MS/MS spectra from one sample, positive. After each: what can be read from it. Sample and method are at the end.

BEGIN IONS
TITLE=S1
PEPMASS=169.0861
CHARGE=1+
55.0184 3
67.0546 11 C5H7+
79.0545 32 C6H7+ (loss of C3H6O3)
81.0701 47 C6H9+ (loss of C3H4O3)
93.0700 3
95.0492 3
95.0856 100 C7H11+ (loss of C2H2O3)
97.0649 3
105.0700 21 C8H9+ (loss of CH2O2 + H2O)
109.0649 5 C7H9O+ (loss of C2H4O2)
111.0442 3
123.0806 61
125.0598 3
141.0547 5 C7H9O3+ (loss of C2H4)
141.0911 4
151.0755 10 C9H11O2+ (loss of H2O)
169.0860 3 C9H13O3+ precursor
END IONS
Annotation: The ion is C9H13O3+. Confidence 1.00. tR 2.3 min.

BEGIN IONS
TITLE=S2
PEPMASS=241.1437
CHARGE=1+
71.0496 17 C4H7O+
93.0701 14 C7H9+
95.0493 27 C6H7O+
95.0858 19 C7H11+
97.0649 30 C6H9O+
99.0442 100 C5H7O2+
107.0857 19 C8H11+
109.0649 28 C7H9O+
111.0805 43 C7H11O+
123.0806 33
127.0755 21 C7H11O2+
135.0806 40 C9H11O+
137.0963 17 C9H13O+
141.0912 16 C8H13O2+
149.0961 16 C10H13O+ (loss of C3H8O3)
155.1071 15 C9H15O2+ (loss of C4H6O2)
163.0755 25 C10H11O2+ (loss of C3H10O2)
163.1120 23 C11H15O+ (loss of C2H6O3)
165.0915 22 C10H13O2+ (loss of C3H8O2)
177.0912 35 C11H13O2+ (loss of C2H8O2)
181.0862 45 C10H13O3+ (loss of C3H8O)
181.1222 14 C11H17O2+ (loss of C2H4O2)
195.1017 26 C11H15O3+ (loss of C2H6O)
205.0867 21
205.1225 23 C13H17O2+ (loss of 2 H2O)
223.0979 18
223.1328 44 C13H19O3+ (loss of H2O)
241.1425 17 C13H21O4+ precursor
END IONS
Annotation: The ion is C13H21O4+. Confidence 0.99. tR 2.3 min.

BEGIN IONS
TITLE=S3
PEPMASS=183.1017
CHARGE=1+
67.0547 13 C5H7+
71.0495 15 C4H7O+
79.0546 10 C6H7+
81.0701 21 C6H9+
85.0650 30 C5H9O+ (loss of C5H6O2)
91.0544 11 C7H7+ (loss of C3H8O3)
93.0700 45 C7H9+ (loss of C3H6O3)
95.0493 41 C6H7O+ (loss of C4H8O2)
95.0856 59 C7H11+ (loss of C3H4O3)
97.0649 41 C6H9O+ (loss of C4H6O2)
99.0442 58 C5H7O2+ (loss of C5H8O)
101.0599 11 C5H9O2+ (loss of C5H6O)
105.0701 19 C8H9+ (loss of C2H6O3)
109.0648 11 C7H9O+ (loss of C3H6O2)
109.1013 28 C8H13+ (loss of C2H2O3)
119.0857 53 C9H11+ (loss of CH2O2 + H2O)
123.0442 33 C7H7O2+ (loss of C3H8O)
123.0805 100
125.0598 95 C7H9O2+ (loss of C3H6O)
127.0757 11 C7H11O2+ (loss of C3H4O)
133.0286 16
137.0600 34 C8H9O2+ (loss of C2H6O)
137.0963 80 C9H13O+ (loss of CH2O2)
141.0910 11 C8H13O2+ (loss of C2H2O)
147.0807 39 C10H11O+ (loss of 2 H2O)
155.1068 21 C9H15O2+ (loss of CO)
165.0913 91 C10H13O2+ (loss of H2O)
183.1019 36 C10H15O3+ precursor
END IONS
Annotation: The ion is C10H15O3+. Confidence 1.00. tR 2.3 min.

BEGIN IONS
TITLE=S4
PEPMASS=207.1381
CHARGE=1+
67.0546 9 C5H7+
69.0339 5 C4H5O+
81.0701 3
83.0494 4
85.0650 9 C5H9O+
93.0701 6 C7H9+
95.0857 74 C7H11+
105.0700 7 C8H9+
107.0856 21 C8H11+
109.0649 4 C7H9O+ (loss of C6H10O)
113.0598 5 C6H9O2+ (loss of C7H10)
119.0857 18 C9H11+ (loss of C4H8O2)
121.1013 14 C9H13+ (loss of C4H6O2)
123.0806 43
123.1168 4 C9H15+ (loss of C4H4O2)
131.0858 5 C10H11+ (loss of C3H8O2)
135.1169 6 C10H15+ (loss of C3H4O2)
137.0963 6 C9H13O+ (loss of C4H6O)
147.0805 5 C10H11O+ (loss of C3H8O)
147.1170 14 C11H15+ (loss of C2H4O2)
149.0963 100 C10H13O+ (loss of C3H6O)
151.1482 4 C11H19+ (loss of C2O2)
161.0963 4
161.1327 17 C12H17+ (loss of CH2O2)
165.1277 14 C11H17O+ (loss of C2H2O)
171.1170 4 C13H15+ (loss of 2 H2O)
189.1276 20 C13H17O+ (loss of H2O)
207.1382 46 C13H19O2+ precursor
END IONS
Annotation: The ion is C13H19O2+. Confidence 1.00. tR 2.3 min.

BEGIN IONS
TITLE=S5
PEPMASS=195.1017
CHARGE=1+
69.0339 18 C4H5O+
71.0495 11 C4H7O+
79.0546 10 C6H7+
81.0702 12 C6H9+
83.0494 18 C5H7O+
91.0544 14 C7H7+
93.0700 44 C7H9+
95.0494 15 C6H7O+
97.0285 39 C5H5O2+ (loss of C6H10O)
97.0651 26 C6H9O+ (loss of C5H6O2)
99.0442 29 C5H7O2+ (loss of C6H8O)
107.0493 13 C7H7O+ (loss of C4H8O2)
107.0857 43 C8H11+ (loss of C3H4O3)
109.0649 25 C7H9O+ (loss of C4H6O2)
121.0652 18 C8H9O+ (loss of C3H6O2)
121.1014 15 C9H13+ (loss of C2H2O3)
125.0964 20 C8H13O+ (loss of C3H2O2)
131.0854 25 C10H11+ (loss of CH2O2 + H2O)
135.0806 100 C9H11O+ (loss of C2H4O2)
137.0958 24 C9H13O+ (loss of C2H2O2)
139.0392 41 C7H7O3+ (loss of C4H8)
149.0963 58 C10H13O+ (loss of CH2O2)
153.0912 40 C9H13O2+ (loss of C2H2O)
159.0809 19 C11H11O+ (loss of 2 H2O)
159.1173 14
177.0552 11
177.0912 41 C11H13O2+ (loss of H2O)
195.1021 54 C11H15O3+ precursor
END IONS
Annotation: The ion is C11H15O3+. Confidence 1.00. tR 2.3 min.

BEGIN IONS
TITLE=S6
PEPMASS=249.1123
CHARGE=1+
93.0697 4 C7H9+
99.0437 6 C5H7O2+
105.0694 4 C8H9+
109.0646 9 C7H9O+
121.0648 6 C8H9O+
123.0804 5
129.0696 8 C10H9+
131.0855 14 C10H11+
133.1009 5 C10H13+
135.0802 6 C9H11O+
143.0853 8 C11H11+
145.1009 6 C11H13+
149.0958 6 C10H13O+
159.0805 20 C11H11O+ (loss of C3H6O3)
161.0964 11 C11H13O+ (loss of C3H4O3)
171.0802 4 C12H11O+ (loss of C2H6O3)
171.1165 6 C13H15+ (loss of CH2O4)
173.0958 8 C12H13O+ (loss of C2H4O3)
187.0757 15 C12H11O2+ (loss of C2H6O2)
189.0912 12 C12H13O2+ (loss of C2H4O2)
189.1269 9
191.0696 4 C11H11O3+ (loss of C3H6O)
191.1065 6 C12H15O2+ (loss of C2H2O2)
203.1430 4
204.0783 10 C12H12O3+•
231.1015 8 C14H15O3+ (loss of H2O)
231.1374 10
249.1121 100 C14H17O4+ precursor
END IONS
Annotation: The ion is C14H17O4+. Confidence 0.99. tR 2.3 min.

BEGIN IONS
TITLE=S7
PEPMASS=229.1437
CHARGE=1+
71.0495 10 C4H7O+
81.0702 13 C6H9+
93.0700 14 C7H9+
95.0493 15 C6H7O+
95.0855 20 C7H11+
99.0442 53 C5H7O2+
107.0857 11 C8H11+
109.0648 26 C7H9O+
109.1015 11 C8H13+
119.0858 16 C9H11+
123.0804 21
125.0958 7 C8H13O+
133.1013 17 C10H13+ (loss of C2H8O4)
135.0808 14 C9H11O+ (loss of C3H10O3)
137.0598 9
141.0911 23 C8H13O2+ (loss of C4H8O2)
147.0806 10 C10H11O+ (loss of C2H10O3)
151.0756 8 C9H11O2+ (loss of C3H10O2)
151.1123 15 C10H15O+ (loss of C2H6O3)
153.0913 100 C9H13O2+ (loss of C3H8O2)
155.0704 8 C8H11O3+ (loss of C4H10O)
165.0912 19 C10H13O2+ (loss of C2H8O2)
169.0865 53 C9H13O3+ (loss of C3H8O)
175.1108 11
183.0902 54
193.0863 8
193.1225 29 C12H17O2+ (loss of 2 H2O)
211.1331 23 C12H19O3+ (loss of H2O)
END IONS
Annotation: Likely formula C12H20O4 ([M+H]+, ion C12H21O4+). Confidence 0.95. tR 2.4 min.

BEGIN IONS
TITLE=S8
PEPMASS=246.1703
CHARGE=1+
83.0858 29 C6H11+
93.0701 9 C7H9+
95.0856 12 C7H11+
99.0442 45 C5H7O2+
109.0650 13 C7H9O+
109.1013 7 C8H13+
111.0805 8 C7H11O+
116.0707 8
119.0856 10 C9H11+
123.0805 14
126.0996 6
133.1014 17 C10H13+
135.0807 14 C9H11O+
137.0969 6 C9H13O+
141.0911 21 C8H13O2+
151.1121 8 C10H15O+ (loss of C2H9NO3)
153.0910 56 C9H13O2+ (loss of C3H11NO2)
154.1227 10 C9H16NO+ (loss of C3H8O3)
165.0916 17 C10H13O2+ (loss of C2H11NO2)
169.0862 57 C9H13O3+ (loss of C3H11NO)
175.1122 13 C12H15O+ (loss of H9NO3)
181.1223 17 C11H17O2+ (loss of CH7NO2)
183.1018 48 C10H15O3+ (loss of C2H9NO)
193.1221 36 C12H17O2+ (loss of 2 H2O + NH3)
211.0970 14
211.1331 100 C12H19O3+ (loss of H2O + NH3)
229.1074 24
229.1433 6 C12H21O4+ (loss of NH3)
END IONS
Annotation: The ion is C12H24NO4+. Confidence 1.00. tR 2.4 min.

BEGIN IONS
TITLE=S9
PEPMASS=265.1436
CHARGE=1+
93.0700 10 C7H9+
95.0493 19 C6H7O+
105.0700 20 C8H9+
109.0650 7 C7H9O+
111.0442 51 C6H7O2+
119.0857 18 C9H11+
121.0649 7 C8H9O+
131.0856 12 C10H11+
133.0649 16 C9H9O+
135.0806 6 C9H11O+
145.0650 7 C10H9O+
145.1014 19 C11H13+
147.0806 34 C10H11O+
155.1068 9 C9H15O2+
159.0807 22 C11H11O+
159.1170 22 C12H15+
161.0962 9 C11H13O+
173.1326 8 C13H17+ (loss of C2H4O4)
175.0756 44 C11H11O2+ (loss of C4H10O2)
187.1120 19 C13H15O+ (loss of C2H6O3)
189.0913 14 C12H13O2+ (loss of C3H8O2)
193.0862 54 C11H13O3+ (loss of C4H8O)
199.1119 7 C14H15O+ (loss of CH6O3)
201.1276 9 C14H17O+ (loss of CH2O2 + H2O)
211.1119 10 C15H15O+ (loss of 3 H2O)
229.1226 12 C15H17O2+ (loss of 2 H2O)
247.1333 15 C15H19O3+ (loss of H2O)
265.1437 100 C15H21O4+ precursor
END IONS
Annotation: The ion is C15H21O4+. Confidence 1.00. tR 2.4 min.

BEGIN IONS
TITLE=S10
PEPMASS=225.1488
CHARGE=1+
71.0495 27 C4H7O+
93.0700 32 C7H9+
95.0493 36 C6H7O+
97.0650 28 C6H9O+
99.0441 75 C5H7O2+
105.0701 27 C8H9+
107.0856 49 C8H11+
109.0649 39 C7H9O+
119.0857 68 C9H11+
121.1013 57 C9H13+
123.0806 100
125.0962 33 C8H13O+
133.1012 26 C10H13+ (loss of C3H8O3)
137.0963 25 C9H13O+ (loss of C4H8O2)
139.0755 33 C8H11O2+ (loss of C5H10O)
143.1068 33 C8H15O2+ (loss of C5H6O)
147.0806 35 C10H11O+ (loss of C3H10O2)
149.0963 60 C10H13O+ (loss of C3H8O2)
161.0963 62 C11H13O+ (loss of C2H8O2)
161.1327 45 C12H17+ (loss of CH2O2 + H2O)
165.0914 26 C10H13O2+ (loss of C3H8O)
165.1277 34 C11H17O+ (loss of C2H4O2)
179.1069 33 C11H15O2+ (loss of C2H6O)
179.1430 31 C12H19O+ (loss of CH2O2)
189.0911 38
207.1019 39
207.1381 73 C13H19O2+ (loss of H2O)
225.1455 31
END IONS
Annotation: Likely formula C13H20O3 ([M+H]+, ion C13H21O3+). Confidence 0.89. tR 2.4 min.

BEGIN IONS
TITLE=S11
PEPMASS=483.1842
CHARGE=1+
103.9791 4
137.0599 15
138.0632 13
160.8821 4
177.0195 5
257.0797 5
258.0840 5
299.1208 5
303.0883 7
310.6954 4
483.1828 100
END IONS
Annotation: No confident match or formula. tR 2.5 min.

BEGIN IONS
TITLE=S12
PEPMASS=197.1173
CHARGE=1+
71.0496 30 C4H7O+
81.0702 40 C6H9+
91.0546 16 C7H7+
93.0700 19 C7H9+
95.0491 19 C6H7O+
95.0857 23 C7H11+
99.0441 19 C5H7O2+ (loss of C6H10O)
105.0700 24 C8H9+ (loss of C3H8O3)
107.0490 16 C7H7O+ (loss of C4H10O2)
107.0857 28 C8H11+ (loss of C3H6O3)
109.0650 45 C7H9O+ (loss of C4H8O2)
109.1013 34 C8H13+ (loss of C3H4O3)
119.0856 24 C9H11+ (loss of C2H6O3)
123.0441 24 C7H7O2+ (loss of C4H10O)
123.0807 19
127.0393 17 C6H7O3+ (loss of C5H10)
133.1013 73 C10H13+ (loss of CH2O2 + H2O)
137.0600 33 C8H9O2+ (loss of C3H8O)
137.0963 59 C9H13O+ (loss of C2H4O2)
151.0391 60
151.0755 15 C9H11O2+ (loss of C2H6O)
151.1121 40 C10H15O+ (loss of CH2O2)
153.0914 31 C9H13O2+ (loss of C2H4O)
161.0965 37 C11H13O+ (loss of 2 H2O)
169.1224 28 C10H17O2+ (loss of CO)
179.0713 26
179.1069 100 C11H15O2+ (loss of H2O)
197.1171 44 C11H17O3+ precursor
END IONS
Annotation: The ion is C11H17O3+. Confidence 1.00. tR 2.6 min.

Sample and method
Species: Homo sapiens
Acquired on: Q Exactive
Material: skin swab
Study: Pharm vs Control Skin study
Accession: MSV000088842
